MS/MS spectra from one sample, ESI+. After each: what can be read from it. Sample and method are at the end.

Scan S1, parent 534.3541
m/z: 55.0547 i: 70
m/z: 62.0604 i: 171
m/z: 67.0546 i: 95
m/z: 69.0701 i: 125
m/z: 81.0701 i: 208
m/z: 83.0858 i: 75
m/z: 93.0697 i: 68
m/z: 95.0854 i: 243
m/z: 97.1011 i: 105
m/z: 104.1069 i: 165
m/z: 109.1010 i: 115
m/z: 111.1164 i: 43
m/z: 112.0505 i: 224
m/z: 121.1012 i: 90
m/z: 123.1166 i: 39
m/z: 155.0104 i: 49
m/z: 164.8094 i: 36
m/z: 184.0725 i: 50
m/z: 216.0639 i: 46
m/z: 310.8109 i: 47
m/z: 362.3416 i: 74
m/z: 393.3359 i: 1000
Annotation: Lipid: LPE 22:2 (C27H52NO7P, [M+H]+). Retention 7.1 min.
Peaks:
  55.0547 C4H7+
  62.0604 C2H8NO+
  67.0546 C5H7+
  69.0701 C5H9+
  81.0701 C6H9+
  83.0858 C6H11+
  93.0697 C7H9+
  95.0854 C7H11+
  97.1011 C7H13+
  109.1010 C8H13+
  111.1164 C8H15+
  121.1012 C9H13+
  155.0104 C3H8O5P+
  216.0639 C5H15NO6P+
  362.3416 C24H44NO+ loss of C3H9O6P
  393.3359 C25H45O3+ loss of C2H8NO4P

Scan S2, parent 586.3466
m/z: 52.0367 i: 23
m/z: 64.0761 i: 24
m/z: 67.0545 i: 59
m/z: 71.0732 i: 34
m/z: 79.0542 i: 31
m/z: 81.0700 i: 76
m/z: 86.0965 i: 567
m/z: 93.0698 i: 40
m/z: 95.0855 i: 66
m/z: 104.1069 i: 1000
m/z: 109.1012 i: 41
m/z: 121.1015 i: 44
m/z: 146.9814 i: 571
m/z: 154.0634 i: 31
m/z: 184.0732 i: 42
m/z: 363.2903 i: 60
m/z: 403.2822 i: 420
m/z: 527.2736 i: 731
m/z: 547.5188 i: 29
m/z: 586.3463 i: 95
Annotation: Likely formula C28H54NO8P ([M+Na]+, ion C28H54NNaO8P+). Likely class: Glycerophospholipids. Retention 5.8 min.
Peaks:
  67.0545 C5H7+
  81.0700 C6H9+
  86.0965 C5H12N+
  95.0855 C7H11+
  104.1069 C5H14NO+
  109.1012 C8H13+
  121.1015 C9H13+
  146.9814 C2H5NaO4P+
  403.2822 C23H40NaO4+ loss of C5H14NO4P
  527.2736 C25H45NaO8P+ loss of C3H9N
  586.3463 C28H54NNaO8P+ (precursor)

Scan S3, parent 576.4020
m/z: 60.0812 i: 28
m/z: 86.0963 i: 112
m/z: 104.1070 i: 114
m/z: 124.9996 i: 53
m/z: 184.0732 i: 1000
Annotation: LPC 22:2, C30H58NO7P, [M+H]+; lysophosphatidylcholine by its class-specific fragments. Retention 7.2 min.
Peaks:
  86.0963 C5H12N+
  104.1070 C5H14NO+
  124.9996 C2H6O4P+
  184.0732 C5H15NO4P+

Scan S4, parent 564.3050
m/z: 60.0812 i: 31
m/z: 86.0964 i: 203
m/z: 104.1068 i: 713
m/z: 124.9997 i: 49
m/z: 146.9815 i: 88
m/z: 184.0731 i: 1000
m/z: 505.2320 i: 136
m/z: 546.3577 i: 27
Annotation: Ion formula C28H48NNaO7P+; adduct and structure open. Likely class: Glycerophospholipids. Retention 5.8 min.
Peaks:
  86.0964 C5H12N+
  104.1068 C5H14NO+
  146.9815 C2H5NaO4P+
  505.2320 C25H39NaO7P+ loss of C3H9N

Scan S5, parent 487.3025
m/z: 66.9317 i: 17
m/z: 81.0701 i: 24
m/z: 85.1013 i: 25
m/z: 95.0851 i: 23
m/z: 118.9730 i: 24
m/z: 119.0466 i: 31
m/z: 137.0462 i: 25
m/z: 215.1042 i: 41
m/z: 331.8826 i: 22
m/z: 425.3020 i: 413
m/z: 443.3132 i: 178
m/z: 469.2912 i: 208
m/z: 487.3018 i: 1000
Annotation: Likely formula C27H44O6 ([M+Na]+, ion C27H44NaO6+). Retention 6.0 min.
Structure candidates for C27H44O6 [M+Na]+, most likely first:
  Aerocavin, CCCCCCCCCC(O)CC1CC(O)CC(C)=CCC=CCC(CC(=O)O)=CC(=O)O1 (20%)
  not listed (80%)
Peaks:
  81.0701 C6H9+
  85.1013 C6H13+
  95.0851 C7H11+
  118.9730 C4NaO3+
  119.0466 C6H8NaO+
  215.1042 C12H16NaO2+
  425.3020 C26H42NaO3+ loss of CH2O3
  443.3132 C26H44NaO4+ loss of CO2
  469.2912 C27H42NaO5+ loss of H2O
  487.3018 C27H44NaO6+ (precursor)

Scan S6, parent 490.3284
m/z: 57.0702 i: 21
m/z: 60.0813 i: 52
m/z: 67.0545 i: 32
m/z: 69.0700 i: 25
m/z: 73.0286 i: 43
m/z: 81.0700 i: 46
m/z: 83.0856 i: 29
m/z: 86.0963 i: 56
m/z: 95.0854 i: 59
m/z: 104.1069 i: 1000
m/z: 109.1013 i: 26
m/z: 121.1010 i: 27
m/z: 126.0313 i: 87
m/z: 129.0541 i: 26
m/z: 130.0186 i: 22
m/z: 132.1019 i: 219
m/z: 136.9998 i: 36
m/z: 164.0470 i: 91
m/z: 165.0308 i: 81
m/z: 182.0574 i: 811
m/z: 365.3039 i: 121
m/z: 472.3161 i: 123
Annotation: Best ion formula, uncertain: C25H49NO6P+. Retention 6.6 min.
Peaks:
  60.0813 C3H10N+
  73.0286 C3H5O2+
  81.0700 C6H9+
  86.0963 C5H12N+
  95.0854 C7H11+
  104.1069 C5H14NO+
  126.0313 C2H9NO3P+
  132.1019 C6H14NO2+
  164.0470 C5H11NO3P+
  165.0308 C5H10O4P+
  182.0574 C5H13NO4P+
  365.3039 C23H41O3+ loss of C2H8NO3P

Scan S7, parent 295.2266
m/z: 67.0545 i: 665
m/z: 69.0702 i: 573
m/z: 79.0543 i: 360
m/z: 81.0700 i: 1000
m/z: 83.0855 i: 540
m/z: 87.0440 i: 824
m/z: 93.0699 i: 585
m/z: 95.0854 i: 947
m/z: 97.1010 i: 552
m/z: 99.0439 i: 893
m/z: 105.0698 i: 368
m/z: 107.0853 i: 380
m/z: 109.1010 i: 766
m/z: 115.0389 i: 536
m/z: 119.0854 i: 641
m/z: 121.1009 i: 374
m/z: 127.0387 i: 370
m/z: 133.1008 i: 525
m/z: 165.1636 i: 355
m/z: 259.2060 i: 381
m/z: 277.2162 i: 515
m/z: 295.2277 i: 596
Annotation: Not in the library, but it fragments like FA 18:2 offset by +13.9793 = +O -H2. Likely C18H30O3, observed as [M+H]+. The link is tentative. Retention 6.9 min.
Peaks:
  67.0545 C5H7+
  69.0702 C5H9+
  79.0543 C6H7+
  81.0700 C6H9+
  83.0855 C6H11+
  87.0440 C4H7O2+
  93.0699 C7H9+
  95.0854 C7H11+
  97.1010 C7H13+ loss of C11H18O3
  99.0439 C5H7O2+ loss of C13H24O
  105.0698 C8H9+ loss of C10H22O3
  107.0853 C8H11+ loss of C10H20O3
  109.1010 C8H13+ loss of C10H18O3
  119.0854 C9H11+ loss of C9H20O3
  121.1009 C9H13+ loss of C9H18O3
  133.1008 C10H13+ loss of C8H18O3
  295.2277 C18H31O3+ (precursor)

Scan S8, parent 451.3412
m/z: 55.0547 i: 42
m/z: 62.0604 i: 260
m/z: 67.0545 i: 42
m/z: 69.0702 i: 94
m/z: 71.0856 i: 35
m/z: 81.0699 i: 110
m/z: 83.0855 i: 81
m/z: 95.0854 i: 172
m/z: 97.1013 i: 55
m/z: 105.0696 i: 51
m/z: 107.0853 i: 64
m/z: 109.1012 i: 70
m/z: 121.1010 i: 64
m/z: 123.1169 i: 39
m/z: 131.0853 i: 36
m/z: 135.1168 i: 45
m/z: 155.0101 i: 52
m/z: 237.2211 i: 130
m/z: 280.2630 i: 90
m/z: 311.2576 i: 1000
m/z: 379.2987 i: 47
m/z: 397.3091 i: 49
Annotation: Level 4: C27H47O5+. Retention 5.8 min.
Peaks:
  55.0547 C4H7+
  67.0545 C5H7+
  69.0702 C5H9+
  81.0699 C6H9+
  83.0855 C6H11+
  95.0854 C7H11+
  97.1013 C7H13+
  105.0696 C8H9+
  107.0853 C8H11+
  109.1012 C8H13+
  121.1010 C9H13+
  135.1168 C10H15+
  237.2211 C16H29O+
  311.2576 C19H35O3+ loss of C8H12O2
  379.2987 C27H39O+ loss of H8O4
  397.3091 C27H41O2+ loss of 3 H2O

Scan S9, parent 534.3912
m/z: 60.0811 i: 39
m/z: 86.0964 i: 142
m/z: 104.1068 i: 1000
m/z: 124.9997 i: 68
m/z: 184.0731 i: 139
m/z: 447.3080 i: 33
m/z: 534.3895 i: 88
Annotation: Ion formula C28H57NO6P+; adduct and structure open. Likely class: Glycerophospholipids. Retention 6.8 min.
Peaks:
  86.0964 C5H12N+
  104.1068 C5H14NO+
  124.9997 C2H6O4P+
  184.0731 C5H15NO4P+
  534.3895 C28H57NO6P+ (precursor)

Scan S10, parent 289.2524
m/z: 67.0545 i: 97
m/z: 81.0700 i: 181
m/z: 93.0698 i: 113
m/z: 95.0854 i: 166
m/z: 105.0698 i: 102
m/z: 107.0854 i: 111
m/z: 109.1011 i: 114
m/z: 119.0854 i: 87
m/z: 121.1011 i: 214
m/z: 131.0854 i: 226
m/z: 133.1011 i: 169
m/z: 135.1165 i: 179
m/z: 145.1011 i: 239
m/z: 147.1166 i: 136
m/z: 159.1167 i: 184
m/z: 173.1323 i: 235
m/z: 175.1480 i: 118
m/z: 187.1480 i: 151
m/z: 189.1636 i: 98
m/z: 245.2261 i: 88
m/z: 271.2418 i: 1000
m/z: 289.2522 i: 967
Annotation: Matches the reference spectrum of FA 20:3: C20H34O2, ion [M+H-H2O]+. Compound class: fatty acid. Retention 7.1 min.
Peaks:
  67.0545 C5H7+
  81.0700 C6H9+
  93.0698 C7H9+ loss of C13H24O
  95.0854 C7H11+ loss of C13H22O
  105.0698 C8H9+ loss of C12H24O
  107.0854 C8H11+ loss of C12H22O
  109.1011 C8H13+ loss of C12H20O
  119.0854 C9H11+ loss of C11H22O
  121.1011 C9H13+ loss of C11H20O
  131.0854 C10H11+ loss of C10H22O
  133.1011 C10H13+ loss of C10H20O
  135.1165 C10H15+ loss of C10H18O
  145.1011 C11H13+ loss of C9H20O
  147.1166 C11H15+ loss of C9H18O
  159.1167 C12H15+ loss of C8H18O
  173.1323 C13H17+ loss of C7H16O
  175.1480 C13H19+ loss of C7H14O
  187.1480 C14H19+ loss of C6H14O
  189.1636 C14H21+ loss of C6H12O
  245.2261 C18H29+ loss of C2H4O
  271.2418 C20H31+ loss of H2O
  289.2522 C20H33O+ (precursor)

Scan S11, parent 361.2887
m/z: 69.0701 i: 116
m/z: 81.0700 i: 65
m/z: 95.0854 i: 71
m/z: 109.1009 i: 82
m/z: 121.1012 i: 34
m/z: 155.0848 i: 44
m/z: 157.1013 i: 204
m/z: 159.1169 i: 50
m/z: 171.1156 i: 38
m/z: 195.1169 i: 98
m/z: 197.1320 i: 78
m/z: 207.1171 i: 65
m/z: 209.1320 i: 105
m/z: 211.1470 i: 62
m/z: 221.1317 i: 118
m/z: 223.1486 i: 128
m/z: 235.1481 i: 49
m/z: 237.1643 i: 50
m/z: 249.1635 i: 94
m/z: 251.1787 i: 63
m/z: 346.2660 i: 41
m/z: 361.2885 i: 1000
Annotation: Ion formula C27H37+; adduct and structure open. Retention 7.1 min.
Peaks:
  69.0701 C5H9+
  81.0700 C6H9+
  95.0854 C7H11+
  109.1009 C8H13+
  121.1012 C9H13+
  155.0848 C12H11+
  157.1013 C12H13+
  159.1169 C12H15+
  195.1169 C15H15+ loss of C12H22
  197.1320 C15H17+ loss of C12H20
  207.1171 C16H15+ loss of C11H22
  209.1320 C16H17+ loss of C11H20
  211.1470 C16H19+ loss of C11H18
  221.1317 C17H17+ loss of C10H20
  223.1486 C17H19+ loss of C10H18
  235.1481 C18H19+ loss of C9H18
  237.1643 C18H21+ loss of C9H16
  249.1635 C19H21+ loss of C8H16
  251.1787 C19H23+ loss of C8H14
  346.2660 C26H34+•
  361.2885 C27H37+ (precursor)

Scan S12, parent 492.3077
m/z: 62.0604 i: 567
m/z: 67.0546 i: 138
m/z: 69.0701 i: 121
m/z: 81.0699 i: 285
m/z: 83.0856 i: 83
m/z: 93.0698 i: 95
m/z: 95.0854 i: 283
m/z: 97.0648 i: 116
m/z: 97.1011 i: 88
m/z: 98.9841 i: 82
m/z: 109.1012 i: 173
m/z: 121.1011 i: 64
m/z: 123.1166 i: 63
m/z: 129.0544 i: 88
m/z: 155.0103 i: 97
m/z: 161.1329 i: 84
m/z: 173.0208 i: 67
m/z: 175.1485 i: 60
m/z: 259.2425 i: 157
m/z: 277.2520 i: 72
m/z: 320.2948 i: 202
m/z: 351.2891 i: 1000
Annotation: Lipid: LPE 19:2 (C24H46NO7P, [M+H]+). Retention 6.4 min.
Peaks:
  62.0604 C2H8NO+
  67.0546 C5H7+
  69.0701 C5H9+
  81.0699 C6H9+
  83.0856 C6H11+
  93.0698 C7H9+
  95.0854 C7H11+
  97.0648 C6H9O+
  97.1011 C7H13+
  98.9841 H4O4P+
  109.1012 C8H13+
  121.1011 C9H13+
  123.1166 C9H15+
  129.0544 C6H9O3+
  155.0103 C3H8O5P+
  161.1329 C12H17+
  173.0208 C3H10O6P+
  175.1485 C13H19+
  259.2425 C19H31+
  277.2520 C19H33O+
  320.2948 C21H38NO+ loss of C3H9O6P
  351.2891 C22H39O3+ loss of C2H8NO4P

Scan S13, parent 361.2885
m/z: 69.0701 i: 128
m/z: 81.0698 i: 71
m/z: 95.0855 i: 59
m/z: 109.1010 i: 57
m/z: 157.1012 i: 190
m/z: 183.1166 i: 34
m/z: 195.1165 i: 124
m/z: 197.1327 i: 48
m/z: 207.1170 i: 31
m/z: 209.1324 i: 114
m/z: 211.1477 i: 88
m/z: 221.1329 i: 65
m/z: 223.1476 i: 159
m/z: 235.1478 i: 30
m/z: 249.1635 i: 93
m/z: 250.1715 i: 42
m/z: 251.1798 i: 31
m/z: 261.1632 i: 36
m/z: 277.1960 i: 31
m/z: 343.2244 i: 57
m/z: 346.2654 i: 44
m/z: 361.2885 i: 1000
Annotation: Ion formula C27H37+; adduct and structure open. Retention 6.4 min.
Peaks:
  69.0701 C5H9+
  81.0698 C6H9+
  95.0855 C7H11+
  109.1010 C8H13+
  157.1012 C12H13+
  183.1166 C14H15+ loss of C13H22
  195.1165 C15H15+ loss of C12H22
  197.1327 C15H17+ loss of C12H20
  207.1170 C16H15+ loss of C11H22
  209.1324 C16H17+ loss of C11H20
  211.1477 C16H19+ loss of C11H18
  221.1329 C17H17+ loss of C10H20
  223.1476 C17H19+ loss of C10H18
  235.1478 C18H19+ loss of C9H18
  249.1635 C19H21+ loss of C8H16
  250.1715 C19H22+•
  251.1798 C19H23+ loss of C8H14
  261.1632 C20H21+ loss of C7H16
  346.2654 C26H34+•
  361.2885 C27H37+ (precursor)

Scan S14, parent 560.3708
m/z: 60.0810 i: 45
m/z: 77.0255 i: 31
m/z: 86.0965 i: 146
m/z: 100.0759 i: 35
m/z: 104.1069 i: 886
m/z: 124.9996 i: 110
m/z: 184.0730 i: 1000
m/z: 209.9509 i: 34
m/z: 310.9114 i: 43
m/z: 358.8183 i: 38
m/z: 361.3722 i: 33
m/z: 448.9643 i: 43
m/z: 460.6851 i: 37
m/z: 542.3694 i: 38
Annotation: Fragments are those of a lysophosphatidylcholine. Mass fits LPC 21:3, C29H54NO7P, as [M+H]+. Retention 6.6 min.
Peaks:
  60.0810 C3H10N+
  86.0965 C5H12N+
  104.1069 C5H14NO+
  124.9996 C2H6O4P+
  184.0730 C5H15NO4P+

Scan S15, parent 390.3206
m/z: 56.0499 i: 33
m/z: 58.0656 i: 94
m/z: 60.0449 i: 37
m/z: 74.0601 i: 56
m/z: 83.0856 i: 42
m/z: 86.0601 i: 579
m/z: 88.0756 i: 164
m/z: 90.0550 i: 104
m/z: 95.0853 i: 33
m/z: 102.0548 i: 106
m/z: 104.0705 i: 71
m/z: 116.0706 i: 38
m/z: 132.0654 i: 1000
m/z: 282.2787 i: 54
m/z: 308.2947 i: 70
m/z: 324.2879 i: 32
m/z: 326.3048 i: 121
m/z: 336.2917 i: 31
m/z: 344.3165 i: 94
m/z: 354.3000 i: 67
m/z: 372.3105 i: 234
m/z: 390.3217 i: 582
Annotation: Likely formula C21H43NO5 ([M+H]+, ion C21H44NO5+). Retention 5.9 min.
Structure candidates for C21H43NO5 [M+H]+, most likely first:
  CCCCCCCCCCCCCCC(O)C(O)C(CO)NC(C)C(=O)O (in silico) (18%)
  not listed (82%)
Peaks:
  58.0656 C3H8N+
  74.0601 C3H8NO+
  83.0856 C6H11+
  86.0601 C4H8NO+
  88.0756 C4H10NO+
  90.0550 C3H8NO2+
  102.0548 C4H8NO2+
  104.0705 C4H10NO2+
  132.0654 C5H10NO3+
  282.2787 C18H36NO+ loss of C3H8O4
  308.2947 C20H38NO+ loss of CH6O4
  326.3048 C20H40NO2+ loss of CH2O2 + H2O
  344.3165 C20H42NO3+ loss of CH2O2
  354.3000 C21H40NO3+ loss of 2 H2O
  372.3105 C21H42NO4+ loss of H2O
  390.3217 C21H44NO5+ (precursor)

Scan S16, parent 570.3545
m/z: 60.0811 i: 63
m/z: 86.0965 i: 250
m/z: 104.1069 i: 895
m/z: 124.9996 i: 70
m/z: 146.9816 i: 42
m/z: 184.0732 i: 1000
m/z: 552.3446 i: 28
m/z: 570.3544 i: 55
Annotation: Ion formula C30H53NO7P+; adduct and structure open. Likely class: Glycerophospholipids. Retention 6.2 min.
Peaks:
  60.0811 C3H10N+
  86.0965 C5H12N+
  104.1069 C5H14NO+
  124.9996 C2H6O4P+
  184.0732 C5H15NO4P+
  570.3544 C30H53NO7P+ (precursor)

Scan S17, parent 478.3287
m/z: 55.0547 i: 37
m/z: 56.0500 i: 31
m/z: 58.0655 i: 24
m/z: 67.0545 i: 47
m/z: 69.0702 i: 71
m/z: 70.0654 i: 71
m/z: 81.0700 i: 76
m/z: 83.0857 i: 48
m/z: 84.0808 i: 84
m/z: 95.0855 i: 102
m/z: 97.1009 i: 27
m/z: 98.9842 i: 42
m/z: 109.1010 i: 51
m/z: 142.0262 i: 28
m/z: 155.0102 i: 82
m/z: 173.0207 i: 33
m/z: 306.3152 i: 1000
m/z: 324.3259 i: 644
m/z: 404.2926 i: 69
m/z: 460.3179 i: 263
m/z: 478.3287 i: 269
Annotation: Lipid LPE O-19:2 (C24H48NO6P, [M+H]+); chains and positions are not fixed. Retention 6.8 min.
Peaks:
  67.0545 C5H7+
  69.0702 C5H9+
  70.0654 C4H8N+
  81.0700 C6H9+
  83.0857 C6H11+
  84.0808 C5H10N+
  95.0855 C7H11+
  98.9842 H4O4P+
  109.1010 C8H13+
  155.0102 C3H8O5P+
  306.3152 C21H40N+ loss of C3H9O6P
  324.3259 C21H42NO+ loss of C3H7O5P
  404.2926 C21H43NO4P+ loss of C3H6O2
  460.3179 C24H47NO5P+ loss of H2O
  478.3287 C24H49NO6P+ (precursor)

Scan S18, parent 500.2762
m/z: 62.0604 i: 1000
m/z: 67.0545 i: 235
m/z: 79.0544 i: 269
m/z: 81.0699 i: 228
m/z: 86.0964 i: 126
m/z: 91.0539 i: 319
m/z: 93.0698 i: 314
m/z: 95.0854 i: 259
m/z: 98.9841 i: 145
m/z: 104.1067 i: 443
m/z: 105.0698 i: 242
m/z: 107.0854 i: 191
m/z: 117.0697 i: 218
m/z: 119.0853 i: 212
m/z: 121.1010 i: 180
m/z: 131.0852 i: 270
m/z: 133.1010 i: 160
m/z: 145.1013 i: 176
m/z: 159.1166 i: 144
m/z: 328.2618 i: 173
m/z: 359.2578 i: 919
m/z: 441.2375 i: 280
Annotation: Fragments are those of a lysophosphatidylethanolamine. Mass fits LPE 20:5, C25H42NO7P, as [M+H]+. Retention 5.7 min.
Peaks:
  62.0604 C2H8NO+
  67.0545 C5H7+
  79.0544 C6H7+
  81.0699 C6H9+
  91.0539 C7H7+
  93.0698 C7H9+
  95.0854 C7H11+
  98.9841 H4O4P+
  105.0698 C8H9+
  107.0854 C8H11+
  117.0697 C9H9+
  119.0853 C9H11+
  121.1010 C9H13+
  131.0852 C10H11+
  133.1010 C10H13+
  145.1013 C11H13+
  159.1166 C12H15+
  359.2578 C23H35O3+ loss of C2H8NO4P

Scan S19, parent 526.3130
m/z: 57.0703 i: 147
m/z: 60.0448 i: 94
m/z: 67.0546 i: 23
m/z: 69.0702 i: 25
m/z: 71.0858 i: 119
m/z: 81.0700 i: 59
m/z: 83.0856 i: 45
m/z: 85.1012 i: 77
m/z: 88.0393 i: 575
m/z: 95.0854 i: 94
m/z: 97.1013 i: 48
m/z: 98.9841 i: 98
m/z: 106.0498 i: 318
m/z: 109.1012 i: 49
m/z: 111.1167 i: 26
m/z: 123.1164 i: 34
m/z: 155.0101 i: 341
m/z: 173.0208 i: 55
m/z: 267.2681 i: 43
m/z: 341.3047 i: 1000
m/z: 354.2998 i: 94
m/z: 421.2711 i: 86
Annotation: [M+H]+ of C24H48NO9P. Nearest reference: LPS 18:0; the fit is partial. Branching and the place of the chain on the backbone are not determined. Compound class: lysophosphatidylserine. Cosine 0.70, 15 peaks. Retention 6.8 min.
Peaks:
  95.0854 C7H11+
  97.1013 C7H13+
  98.9841 H4O4P+
  106.0498 C3H8NO3+
  109.1012 C8H13+
  111.1167 C8H15+
  123.1164 C9H15+
  155.0101 C3H8O5P+
  173.0208 C3H10O6P+
  267.2681 C18H35O+
  341.3047 C21H41O3+ loss of C3H8NO6P
  354.2998 C21H40NO3+ loss of C3H9O6P
  421.2711 C21H42O6P+ loss of C3H7NO3

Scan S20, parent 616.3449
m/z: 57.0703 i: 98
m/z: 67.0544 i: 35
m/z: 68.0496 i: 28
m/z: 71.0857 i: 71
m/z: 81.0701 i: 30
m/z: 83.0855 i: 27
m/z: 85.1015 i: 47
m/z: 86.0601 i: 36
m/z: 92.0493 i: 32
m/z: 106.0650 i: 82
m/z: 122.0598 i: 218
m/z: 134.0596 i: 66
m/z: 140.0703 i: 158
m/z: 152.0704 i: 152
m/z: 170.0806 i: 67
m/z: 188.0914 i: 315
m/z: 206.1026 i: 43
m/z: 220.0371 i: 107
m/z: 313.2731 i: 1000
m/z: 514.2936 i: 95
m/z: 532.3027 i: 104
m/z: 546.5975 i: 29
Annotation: Likely formula C27H54NO12P ([M+H]+, ion C27H55NO12P+). Likely class: Glycerophospholipids. Retention 6.0 min.
Structure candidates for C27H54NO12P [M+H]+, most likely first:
  CCCCCCCCCCCCCCCC(=O)OCC(O)COP(=O)(O)OCCNCC1(O)OCC(O)C(O)C1O (24%)
  CCCCCCCCCCCCCCCC(=O)OC(CO)COP(=O)(O)OCCNCC1(O)OCC(O)C(O)C1O (9%)
  not listed (67%)
Peaks:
  57.0703 C4H9+
  71.0857 C5H11+
  85.1015 C6H13+
  106.0650 C7H8N+
  122.0598 C7H8NO+
  134.0596 C8H8NO+
  140.0703 C7H10NO2+
  152.0704 C8H10NO2+
  170.0806 C8H12NO3+
  188.0914 C8H14NO4+
  206.1026 C8H16NO5+
  220.0371 C7H11NO5P+
  313.2731 C19H37O3+
  514.2936 C26H45NO7P+ loss of CH10O5
  532.3027 C26H47NO8P+ loss of CH8O4

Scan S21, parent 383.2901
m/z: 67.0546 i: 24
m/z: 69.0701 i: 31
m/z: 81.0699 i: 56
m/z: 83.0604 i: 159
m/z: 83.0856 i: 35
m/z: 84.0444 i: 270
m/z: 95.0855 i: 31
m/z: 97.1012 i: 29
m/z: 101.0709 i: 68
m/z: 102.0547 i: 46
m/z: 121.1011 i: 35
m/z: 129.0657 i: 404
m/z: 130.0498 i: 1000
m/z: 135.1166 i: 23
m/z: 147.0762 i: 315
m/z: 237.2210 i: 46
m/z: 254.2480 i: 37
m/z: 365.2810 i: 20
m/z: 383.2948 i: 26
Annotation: C21H38N2O4, seen as [M+H]+: FA 16:1 amide of glutamine. Belongs to N-acyl amide. Retention 6.2 min.
Peaks:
  81.0699 C6H9+
  83.0604 C4H7N2+
  83.0856 C6H11+
  84.0444 C4H6NO+
  95.0855 C7H11+
  97.1012 C7H13+
  101.0709 C4H9N2O+
  102.0547 C4H8NO2+
  121.1011 C9H13+
  129.0657 C5H9N2O2+
  130.0498 C5H8NO3+
  135.1166 C10H15+
  147.0762 C5H11N2O3+
  237.2210 C16H29O+ loss of C5H10N2O3
  254.2480 C16H32NO+ loss of C5H7NO3

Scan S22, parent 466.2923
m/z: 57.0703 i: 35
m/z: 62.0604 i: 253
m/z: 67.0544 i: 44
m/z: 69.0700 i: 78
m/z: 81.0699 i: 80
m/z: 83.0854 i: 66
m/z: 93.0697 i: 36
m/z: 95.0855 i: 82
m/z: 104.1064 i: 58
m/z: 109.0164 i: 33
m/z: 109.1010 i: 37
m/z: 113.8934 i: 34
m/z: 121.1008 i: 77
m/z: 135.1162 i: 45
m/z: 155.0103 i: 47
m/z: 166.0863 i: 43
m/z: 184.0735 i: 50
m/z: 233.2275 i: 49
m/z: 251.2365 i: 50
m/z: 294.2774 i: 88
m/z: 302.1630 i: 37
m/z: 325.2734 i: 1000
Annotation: Ion formula C22H45NO7P+; adduct and structure open. Likely class: Glycerophospholipids. Retention 6.1 min.
Peaks:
  62.0604 C2H8NO+
  67.0544 C5H7+
  69.0700 C5H9+
  81.0699 C6H9+
  83.0854 C6H11+
  95.0855 C7H11+
  104.1064 C5H14NO+
  121.1008 C9H13+
  135.1162 C10H15+
  155.0103 C3H8O5P+
  166.0863 C9H12NO2+
  184.0735 C5H15NO4P+
  251.2365 C17H31O+
  325.2734 C20H37O3+ loss of C2H8NO4P

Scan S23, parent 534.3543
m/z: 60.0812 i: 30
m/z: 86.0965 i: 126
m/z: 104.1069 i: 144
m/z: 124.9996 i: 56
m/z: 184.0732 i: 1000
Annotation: [M+H]+ of LPC 19:2, C27H52NO7P (rule-based lipid annotation). The chain is known only by its carbons and double bonds. Retention 6.3 min.
Peaks:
  86.0965 C5H12N+
  104.1069 C5H14NO+
  124.9996 C2H6O4P+
  184.0732 C5H15NO4P+

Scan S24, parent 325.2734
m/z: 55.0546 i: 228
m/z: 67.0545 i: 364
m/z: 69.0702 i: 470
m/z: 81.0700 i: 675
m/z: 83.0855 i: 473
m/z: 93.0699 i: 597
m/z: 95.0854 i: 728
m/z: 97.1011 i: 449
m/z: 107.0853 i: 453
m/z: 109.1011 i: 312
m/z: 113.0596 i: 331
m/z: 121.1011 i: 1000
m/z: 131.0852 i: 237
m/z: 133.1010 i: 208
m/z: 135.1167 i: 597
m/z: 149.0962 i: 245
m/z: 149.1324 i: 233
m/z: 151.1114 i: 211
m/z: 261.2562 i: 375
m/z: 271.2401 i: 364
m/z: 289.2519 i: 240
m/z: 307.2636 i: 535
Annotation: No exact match. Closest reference: FA 20:3 ([M+H]+ 307.2632), shifted by +18.0106 (+H2O). That gives C20H37O3+. Suggests water added: a hydrated form, or a less dehydrated ion of the same compound. The link is tentative. Retention 6.7 min.
Peaks:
  55.0546 C4H7+
  67.0545 C5H7+
  69.0702 C5H9+
  81.0700 C6H9+
  83.0855 C6H11+
  93.0699 C7H9+
  95.0854 C7H11+
  97.1011 C7H13+
  107.0853 C8H11+
  109.1011 C8H13+
  121.1011 C9H13+
  131.0852 C10H11+ loss of C10H26O3
  133.1010 C10H13+ loss of C10H24O3
  135.1167 C10H15+ loss of C10H22O3
  149.0962 C10H13O+ loss of C10H24O2
  149.1324 C11H17+ loss of C9H20O3
  151.1114 C10H15O+ loss of C10H22O2
  289.2519 C20H33O+ loss of 2 H2O
  307.2636 C20H35O2+ loss of H2O

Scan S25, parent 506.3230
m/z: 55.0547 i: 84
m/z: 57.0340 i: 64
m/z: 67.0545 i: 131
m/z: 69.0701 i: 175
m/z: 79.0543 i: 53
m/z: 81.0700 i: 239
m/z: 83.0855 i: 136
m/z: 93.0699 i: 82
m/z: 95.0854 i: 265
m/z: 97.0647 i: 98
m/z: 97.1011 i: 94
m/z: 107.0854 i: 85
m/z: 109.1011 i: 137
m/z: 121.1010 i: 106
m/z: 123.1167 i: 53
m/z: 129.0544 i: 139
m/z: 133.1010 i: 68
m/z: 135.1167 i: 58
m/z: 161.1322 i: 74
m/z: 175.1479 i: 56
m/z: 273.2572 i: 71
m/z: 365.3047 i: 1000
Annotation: Lipid: LPE 20:2 (C25H48NO7P, [M+H]+). The chain is known only by its carbons and double bonds. Retention 6.5 min.
Peaks:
  55.0547 C4H7+
  57.0340 C3H5O+
  67.0545 C5H7+
  69.0701 C5H9+
  79.0543 C6H7+
  81.0700 C6H9+
  83.0855 C6H11+
  93.0699 C7H9+
  95.0854 C7H11+
  97.0647 C6H9O+
  97.1011 C7H13+
  107.0854 C8H11+
  109.1011 C8H13+
  121.1010 C9H13+
  123.1167 C9H15+
  129.0544 C6H9O3+
  133.1010 C10H13+
  135.1167 C10H15+
  161.1322 C12H17+
  175.1479 C13H19+
  273.2572 C20H33+
  365.3047 C23H41O3+ loss of C2H8NO4P

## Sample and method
Source given for the study: environmental samples
Mass spectrometer: Q Exactive
Method: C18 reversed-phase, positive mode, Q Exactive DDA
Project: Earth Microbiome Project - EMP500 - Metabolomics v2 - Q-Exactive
